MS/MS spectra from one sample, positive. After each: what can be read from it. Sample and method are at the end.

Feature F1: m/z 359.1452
1) 103.039 [13.3] "C4H7O3+"
2) 110.060 [15.4] "C6H8NO+"
3) 128.107 [10.2] "C7H14NO+"
4) 129.102 [22.2]
5) 132.102 [44.3] "C6H14NO2+"
6) 138.055 [39.4] "C7H8NO2+"
7) 140.071 [18.6] "C7H10NO2+"
8) 154.050 [21.6] "C7H8NO3+"
9) 156.066 [21.8] "C7H10NO3+"
10) 173.129 [22.3] "C8H17N2O2+"
11) 181.061 [27.5] "C8H9N2O3+"
12) 182.045 [36.4] "C8H8NO4+"
13) 182.118 [11.7] "C10H16NO2+"
14) 185.165 [30.5]
15) 200.055 [29.5] "C8H10NO5+"
16) 201.123 [18.8] "C9H17N2O3+"
17) 209.056 [14.7] "C9H9N2O4+"
18) 215.139 [13.7] "C10H19N2O3+"
19) 223.144 [25.1] "C12H19N2O2+"
20) 226.108 [52.2] "C11H16NO4+"
21) 227.066 [27.0] "C9H11N2O5+"
22) 249.124 [30.2] "C13H17N2O3+"
23) 251.139 [35.4] "C13H19N2O3+"
24) 267.134 [19.5] "C13H19N2O4+"
25) 269.150 [27.2] "C13H21N2O4+"
26) 295.129 [100.0] "C14H19N2O5+"
27) 296.133 [10.6]
28) 313.140 [32.9] "C14H21N2O6+"
ID: C15H23N2O8+; most likely C15H22N2O8 as [M+H]+. No structure assigned. Observed at 2.1 min.

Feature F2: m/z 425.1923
1) 110.071 [3.3]
2) 116.071 [13.7] "C5H10NO2+"
3) 120.081 [6.2]
4) 129.102 [5.0]
5) 136.076 [14.4] "C8H10NO+"
6) 148.060 [2.9]
7) 156.077 [2.4]
8) 189.076 [4.2] "C8H13O5+"
9) 198.091 [2.4]
10) 213.124 [12.9] "C10H17N2O3+"
11) 214.127 [9.2]
12) 228.102 [2.2]
13) 232.097 [3.0]
14) 242.103 [2.2]
15) 244.096 [2.4]
16) 246.113 [3.5]
17) 249.160 [7.0] "C14H21N2O2+"
18) 250.108 [2.5]
19) 263.139 [22.4] "C14H19N2O3+"
20) 264.123 [11.3] "C14H18NO4+"
21) 264.143 [2.3]
22) 341.150 [71.5] "C19H21N2O4+"
23) 342.153 [9.6]
24) 353.150 [2.3]
25) 371.160 [5.9] "C20H23N2O5+"
26) 389.171 [100.0] "C20H25N2O6+"
27) 390.174 [14.7]
28) 407.181 [12.5] "C20H27N2O7+"
ID: C20H29N2O8+; most likely C20H28N2O8 as [M+H]+. No structure assigned. Observed at 2.1 min.
Possible structures for C20H28N2O8 [M+H]+ (probability): O=C(O)C(Cc1ccccc1)NC(=O)C1CCCN1CC(=O)C(O)C(O)C(O)CO (in silico) 0.07; O=C(O)C(Cc1ccccc1)NC(=O)C1CCCN1CC1(O)OC(CO)C(O)C1O (in silico) 0.06; other 0.87

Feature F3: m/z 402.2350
1) 112.087 [2.1]
2) 115.087 [1.2]
3) 116.071 [1.2]
4) 129.102 [1.5]
5) 140.082 [1.6]
6) 156.113 [1.9]
7) 157.109 [1.1]
8) 158.093 [4.4] "C6H12N3O2+"
9) 175.119 [23.3] "C6H15N4O2+"
10) 200.128 [3.8]
11) 211.108 [1.5]
12) 228.123 [2.2]
13) 229.155 [1.2]
14) 236.103 [1.8]
15) 253.166 [2.2]
16) 254.114 [1.6]
17) 270.193 [1.5]
18) 271.140 [4.1] "C11H19N4O4+"
19) 271.177 [6.8] "C12H23N4O3+"
20) 288.203 [100.0] "C12H26N5O3+"
21) 289.151 [27.1] "C11H21N4O5+"
22) 289.207 [10.1]
23) 290.154 [2.2]
24) 367.198 [1.6]
25) 384.225 [1.3]
26) 402.235 [54.8] "C17H32N5O6+ precursor"
ID: Best ion formula, uncertain: C17H32N5O6+. Observed at 2.1 min.

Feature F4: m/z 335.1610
1) 104.053 [19.9]
2) 112.076 [9.0] "C6H10NO+"
3) 116.071 [6.3] "C5H10NO2+"
4) 120.081 [8.8]
5) 129.102 [10.0]
6) 133.032 [6.7]
7) 136.076 [4.5] "C8H10NO+"
8) 140.071 [7.8] "C7H10NO2+"
9) 141.102 [8.2] "C7H13N2O+"
10) 142.086 [100.0] "C7H12NO2+"
11) 150.059 [19.4]
12) 152.071 [30.7] "C8H10NO2+"
13) 158.081 [6.3] "C7H12NO3+"
14) 169.097 [5.8] "C8H13N2O2+"
15) 176.092 [6.6] "C7H14NO4+"
16) 186.076 [8.8] "C8H12NO4+"
17) 192.102 [4.7] "C11H14NO2+"
18) 206.056 [5.5]
19) 217.134 [5.9] "C13H17N2O+"
20) 221.092 [8.4] "C11H13N2O3+"
21) 229.155 [13.6]
22) 238.108 [17.8] "C12H16NO4+"
23) 263.139 [19.9] "C14H19N2O3+"
24) 264.143 [4.3]
25) 289.155 [7.5] "C16H21N2O3+"
26) 305.150 [10.3] "C16H21N2O4+"
27) 317.150 [28.6] "C17H21N2O4+"
28) 335.161 [72.8] "C17H23N2O5+ precursor"
ID: C17H23N2O5+; most likely C17H22N2O5 as [M+H]+. No structure assigned. Observed at 2.2 min.

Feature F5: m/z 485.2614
1) 129.066 [2.3]
2) 129.102 [1.3]
3) 132.102 [29.3] "C6H14NO2+"
4) 133.105 [1.1]
5) 141.066 [2.6]
6) 175.119 [1.2]
7) 197.129 [69.3] "C10H17N2O2+"
8) 198.132 [4.5]
9) 225.124 [10.5] "C11H17N2O3+"
10) 243.134 [100.0] "C11H19N2O4+"
11) 244.138 [7.3]
12) 371.240 [4.2]
ID: Ion formula C22H37N4O8+; adduct and structure open. Observed at 2.2 min.

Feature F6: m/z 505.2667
1) 102.055 [2.6]
2) 110.071 [8.1] "C5H8N3+"
3) 116.071 [33.9] "C5H10NO2+"
4) 120.081 [15.9]
5) 129.102 [27.4]
6) 130.086 [3.2]
7) 130.106 [4.8]
8) 132.102 [8.0] "C6H14NO2+"
9) 136.076 [7.0] "C8H10NO+"
10) 143.118 [2.6]
11) 156.077 [5.7] "C6H10N3O2+"
12) 166.087 [3.7]
13) 175.119 [3.0]
14) 197.129 [12.7] "C10H17N2O2+"
15) 215.139 [2.7]
16) 225.123 [3.6]
17) 235.144 [3.7]
18) 243.134 [16.7] "C11H19N2O4+"
19) 259.081 [6.5] "C11H15O7+"
20) 263.139 [100.0] "C14H19N2O3+"
21) 264.143 [11.2]
22) 276.157 [3.1]
23) 277.159 [3.5]
24) 310.176 [3.0]
25) 346.188 [3.9]
26) 375.167 [7.9] "C18H23N4O5+"
27) 392.193 [28.0] "C20H28N2O6+•"
28) 505.268 [3.1] "C25H37N4O7+ precursor"
ID: C25H37N4O7+; most likely C25H36N4O7 as [M+H]+. No structure assigned. Observed at 2.2 min.

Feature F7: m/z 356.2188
1) 102.055 [7.4] "C4H8NO2+"
2) 110.071 [16.7] "C5H8N3+"
3) 116.071 [13.1] "C5H10NO2+"
4) 120.081 [19.3]
5) 128.071 [11.6] "C6H10NO2+"
6) 129.102 [53.7]
7) 130.086 [13.6] "C6H12NO2+"
8) 132.102 [9.3] "C6H14NO2+"
9) 136.076 [8.8] "C8H10NO+"
10) 152.071 [8.3] "C8H10NO2+"
11) 175.119 [7.5]
12) 179.118 [12.2] "C10H15N2O+"
13) 180.102 [10.1] "C10H14NO2+"
14) 182.118 [16.2] "C10H16NO2+"
15) 183.149 [8.2] "C10H19N2O+"
16) 197.129 [14.5] "C10H17N2O2+"
17) 198.112 [7.4] "C10H16NO3+"
18) 207.113 [8.2] "C11H15N2O2+"
19) 210.077 [14.3] "C10H12NO4+"
20) 212.092 [7.6] "C10H14NO4+"
21) 225.124 [40.3] "C11H17N2O3+"
22) 241.155 [9.0] "C12H21N2O3+"
23) 243.134 [100.0] "C11H19N2O4+"
24) 244.138 [9.0]
25) 254.102 [8.6] "C12H16NO5+"
26) 311.161 [7.5] "C15H23N2O5+"
27) 338.208 [26.9] "C17H28N3O4+"
28) 356.218 [66.9] "C17H30N3O5+ precursor"
ID: Best ion formula, uncertain: C17H30N3O5+. Observed at 2.2 min.

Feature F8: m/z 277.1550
1) 107.049 [16.5] "C7H7O+"
2) 110.072 [1.5]
3) 114.092 [1.9]
4) 119.049 [1.5]
5) 120.081 [1.8]
6) 121.065 [1.1]
7) 129.102 [1.7]
8) 132.044 [1.0]
9) 136.076 [100.0] "C8H10NO+"
10) 137.079 [5.6]
11) 147.044 [2.1]
12) 156.077 [1.7]
13) 164.071 [1.3]
14) 171.113 [21.3] "C8H15N2O2+"
15) 172.116 [1.2]
16) 204.139 [8.6] "C13H18NO+"
17) 213.095 [2.0]
18) 213.923 [1.1]
19) 232.097 [1.5]
20) 232.134 [10.2] "C14H18NO2+"
21) 233.137 [1.0]
22) 249.160 [27.2] "C14H21N2O2+"
23) 250.164 [3.1]
24) 277.155 [46.6] "C15H21N2O3+ precursor"
ID: Ion formula C15H21N2O3+; adduct and structure open. Observed at 2.2 min.

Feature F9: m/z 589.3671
1) 110.071 [2.3] "C5H8N3+"
2) 116.071 [1.3]
3) 129.102 [5.3]
4) 136.076 [1.5]
5) 155.118 [1.4]
6) 173.129 [2.6] "C8H17N2O2+"
7) 175.119 [2.0] "C6H15N4O2+"
8) 189.087 [1.1]
9) 197.129 [1.1]
10) 201.123 [3.5] "C9H17N2O3+"
11) 225.124 [1.1]
12) 229.155 [1.3]
13) 241.130 [2.9] "C10H17N4O3+"
14) 251.176 [1.7]
15) 263.139 [1.2]
16) 271.177 [2.5] "C12H23N4O3+"
17) 288.203 [1.2]
18) 302.172 [2.2]
19) 372.225 [2.4] "C16H30N5O5+"
20) 441.247 [1.8]
21) 458.273 [4.2] "C19H36N7O6+"
22) 459.253 [1.6]
23) 476.283 [42.9] "C19H38N7O7+"
24) 477.287 [5.2]
25) 559.357 [1.0]
26) 571.357 [1.6]
27) 572.341 [4.2] "C25H46N7O8+"
28) 589.367 [100.0] "C25H49N8O8+ precursor"
ID: C25H49N8O8+; most likely C25H48N8O8 as [M+H]+. No structure assigned. Observed at 2.2 min.

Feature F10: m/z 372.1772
1) 102.055 [3.1]
2) 110.060 [4.2] "C6H8NO+"
3) 116.071 [1.9]
4) 126.055 [2.2]
5) 129.066 [6.5] "C5H9N2O2+"
6) 129.102 [5.7]
7) 130.050 [4.4] "C5H8NO3+"
8) 132.102 [100.0] "C6H14NO2+"
9) 133.105 [3.9]
10) 136.076 [1.9]
11) 138.055 [1.9]
12) 152.071 [4.9] "C8H10NO2+"
13) 154.050 [4.4] "C7H8NO3+"
14) 155.082 [2.4]
15) 167.082 [7.5] "C8H11N2O2+"
16) 195.077 [25.4] "C9H11N2O3+"
17) 196.061 [3.0]
18) 197.129 [4.8] "C10H17N2O2+"
19) 213.087 [21.1] "C9H13N2O4+"
20) 223.072 [2.5]
21) 241.082 [22.0] "C10H13N2O5+"
22) 243.134 [12.8] "C11H19N2O4+"
23) 263.139 [1.8]
24) 265.118 [2.2]
25) 283.129 [4.0] "C13H19N2O5+"
26) 308.161 [2.5]
27) 309.145 [5.8] "C15H21N2O5+"
28) 327.156 [1.9]
ID: C16H26N3O7+; most likely C16H25N3O7 as [M+H]+. No structure assigned. Observed at 2.3 min.
Possible structures (probability): Glu-Glu-Ile, CCC(C)C(NC(=O)C(CCC(=O)O)NC(=O)C(N)CCC(=O)O)C(=O)O as [M+H-H2O]+ 0.05; Glu-Glu-Leu, CC(C)CC(NC(=O)C(CCC(=O)O)NC(=O)C(N)CCC(=O)O)C(=O)O as [M+H-H2O]+ 0.04; CCC(C)C(NC(=O)C(CCC(=O)O)NC(=O)C1CCC(=O)N1)C(=O)O as [M+H]+ (in silico) 0.04; other 0.87

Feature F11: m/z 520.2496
1) 110.071 [17.9] "C5H8N3+"
2) 112.076 [62.5] "C6H10NO+"
3) 116.071 [25.3] "C5H10NO2+"
4) 120.081 [23.6]
5) 129.102 [100.0]
6) 136.076 [22.2] "C8H10NO+"
7) 147.113 [13.8] "C6H15N2O2+"
8) 183.149 [39.6] "C10H19N2O+"
9) 207.149 [13.2] "C12H19N2O+"
10) 211.144 [42.7] "C11H19N2O2+"
11) 212.092 [23.4] "C10H14NO4+"
12) 225.160 [76.4] "C12H21N2O2+"
13) 226.155 [20.9] "C11H20N3O2+"
14) 229.155 [14.1] "C11H21N2O3+"
15) 232.118 [13.8] "C10H18NO5+"
16) 235.144 [26.7] "C13H19N2O2+"
17) 243.134 [15.4] "C11H19N2O4+"
18) 253.155 [34.6] "C13H21N2O3+"
19) 261.145 [19.4] "C11H21N2O5+"
20) 279.134 [21.6] "C14H19N2O4+"
21) 309.182 [22.9] "C16H25N2O4+"
22) 337.176 [14.5] "C17H25N2O5+"
23) 358.198 [42.3] "C16H28N3O6+"
24) 400.208 [20.4] "C18H30N3O7+"
25) 407.229 [21.8] "C19H35O9+"
26) 436.208 [37.7] "C21H30N3O7+"
27) 466.218 [14.8] "C22H32N3O8+"
28) 484.229 [58.7] "C22H34N3O9+"
ID: C22H38N3O11+; most likely C22H37N3O11 as [M+H]+. No structure assigned. Observed at 2.3 min.

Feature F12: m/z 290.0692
1) 100.039 [6.9] "C4H6NO2+"
2) 104.053 [14.8] "C4H10NS+"
3) 113.023 [15.2] "C5H5O3+"
4) 114.055 [13.4] "C5H8NO2+"
5) 116.071 [10.9] "C5H10NO2+"
6) 131.016 [20.7] "C5H7O2S+"
7) 133.032 [39.0] "C5H9O2S+"
8) 134.060 [7.8] "C8H8NO+"
9) 142.050 [10.8] "C6H8NO3+"
10) 144.066 [14.8] "C6H10NO3+"
11) 150.059 [25.8] "C5H12NO2S+"
12) 152.071 [9.2] "C8H10NO2+"
13) 154.050 [3.8]
14) 169.086 [4.6] "C9H13O3+"
15) 170.045 [4.5] "C7H8NO4+"
16) 172.060 [3.3]
17) 178.050 [8.2] "C9H8NO3+"
18) 180.066 [8.1] "C9H10NO3+"
19) 192.102 [13.2] "C11H14NO2+"
20) 196.061 [100.0] "C9H10NO4+"
21) 197.064 [6.6]
22) 198.040 [4.4] "C8H8NO5+"
23) 216.051 [10.9] "C8H10NO6+"
24) 224.056 [8.6] "C10H10NO5+"
25) 226.053 [5.0] "C10H12NO3S+"
26) 244.064 [26.6] "C10H14NO4S+"
27) 246.080 [6.1] "C10H16NO4S+"
28) 290.070 [7.9] "C11H16NO6S+ precursor"
ID: C11H16NO6S+; most likely C11H15NO6S as [M+H]+. No structure assigned. Observed at 2.3 min.

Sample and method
Sample origin: Pseudomonas sp. GM60
Instrument: Q Exactive
Study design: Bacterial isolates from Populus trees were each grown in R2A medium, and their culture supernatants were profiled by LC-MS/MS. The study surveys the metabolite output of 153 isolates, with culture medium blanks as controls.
This injection: extract: methanol-water (1:1); medium: R2A; method: C18 reverse phase, positive mode, Q Exactive; material: culture supernatant; strain: Pseudomonas sp. GM60
Data set: Populus trees 153 microbial isolates
